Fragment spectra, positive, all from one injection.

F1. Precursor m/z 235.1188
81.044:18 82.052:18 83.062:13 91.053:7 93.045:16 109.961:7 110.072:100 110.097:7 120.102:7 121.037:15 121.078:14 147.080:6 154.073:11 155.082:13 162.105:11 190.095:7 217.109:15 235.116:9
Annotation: Tentative: Cyclo(his-pro) (C11H14N4O2, [M+H]+), O=C1NC(Cc2cnc[nH]2)C(=O)N2CCCC12, or a close isomer. Belongs to Carboxylic acids and derivatives. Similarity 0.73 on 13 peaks. tR 0.3 min.
Peak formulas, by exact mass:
  81.044 C4H5N2+
  93.045 C5H5N2+
  110.072 C5H8N3+
  217.109 C11H13N4O+ (loss of H2O)
  235.116 C11H15N4O2+ precursor

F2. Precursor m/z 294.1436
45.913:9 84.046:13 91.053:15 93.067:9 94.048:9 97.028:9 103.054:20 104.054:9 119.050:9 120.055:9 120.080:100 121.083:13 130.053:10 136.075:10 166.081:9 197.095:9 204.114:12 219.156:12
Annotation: C14H20N3O4+; most likely C14H19N3O4 as [M+H]+. No structure assigned. tR 1.0 min.
Chance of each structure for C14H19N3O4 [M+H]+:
  Phe-Gln, NC(=O)CCC(NC(=O)C(N)Cc1ccccc1)C(=O)O, p=8%
  Phenylalanyl-Gamma-glutamate, NC(CCC(=O)NC(=O)C(N)Cc1ccccc1)C(=O)O, p=4%
  other, p=88%
Peak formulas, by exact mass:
  91.053 C7H7+
  97.028 C5H5O2+
  103.054 C8H7+
  119.050 C8H7O+
  120.055 C6H6N3+
  120.080 C8H10N+
  136.075 C8H10NO+
  166.081 C4H12N3O4+

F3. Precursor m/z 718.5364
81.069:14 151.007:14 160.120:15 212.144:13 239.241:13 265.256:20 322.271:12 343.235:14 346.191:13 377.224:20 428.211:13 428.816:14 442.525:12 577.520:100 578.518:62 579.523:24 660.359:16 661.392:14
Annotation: phosphatidylethanolamine; PE 34:1; C39H76NO8P; [M+H]+. Sum composition; the individual chains are not resolved. tR 8.1 min.
Peak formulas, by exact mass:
  81.069 C6H9+
  212.144 C15H18N+
  322.271 C20H36NO2+
  577.520 C37H69O4+

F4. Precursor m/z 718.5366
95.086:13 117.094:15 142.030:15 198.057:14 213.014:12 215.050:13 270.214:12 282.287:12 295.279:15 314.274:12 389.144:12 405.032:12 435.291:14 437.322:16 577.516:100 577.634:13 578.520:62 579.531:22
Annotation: Fragments are those of a phosphatidylethanolamine. Mass fits PE 34:1, C39H76NO8P, as [M+H]+. tR 8.5 min.
Peak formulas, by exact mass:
  95.086 C7H11+
  213.014 C5H10O7P+
  437.322 C26H45O5+
  577.516 C37H69O4+
  579.531 C37H71O4+

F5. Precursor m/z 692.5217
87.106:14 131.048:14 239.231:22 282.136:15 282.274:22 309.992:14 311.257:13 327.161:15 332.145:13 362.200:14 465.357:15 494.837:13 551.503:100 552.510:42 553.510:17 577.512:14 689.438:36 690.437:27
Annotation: PE 32:0, C37H74NO8P, [M+H]+; phosphatidylethanolamine by its class-specific fragments. Only the total of carbons and double bonds is known. tR 9.2 min.
Peak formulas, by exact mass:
  131.048 C9H7O+
  311.257 C19H35O3+
  551.503 C35H67O4+

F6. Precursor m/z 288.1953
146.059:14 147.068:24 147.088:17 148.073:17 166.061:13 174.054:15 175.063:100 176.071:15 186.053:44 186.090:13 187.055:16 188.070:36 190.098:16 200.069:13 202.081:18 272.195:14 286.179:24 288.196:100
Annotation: Composition C18H26NO2+; not identified further. Likely class: Quinolines and derivatives. tR 13.2 min.
Peak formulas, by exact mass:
  146.059 C9H8NO+
  174.054 C10H8NO2+
  176.071 C10H10NO2+
  186.090 C12H12NO+
  188.070 C11H10NO2+
  288.196 C18H26NO2+ precursor

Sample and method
Organism listed for the study: Homo sapiens
MS platform: maXis
Preparation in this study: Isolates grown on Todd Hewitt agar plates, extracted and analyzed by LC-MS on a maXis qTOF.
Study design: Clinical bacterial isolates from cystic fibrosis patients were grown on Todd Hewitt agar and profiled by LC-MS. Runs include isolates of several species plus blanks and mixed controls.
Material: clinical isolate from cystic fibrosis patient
Medium: Todd Hewitt agar
Data set: CF Strains Todd Hewitt Agar
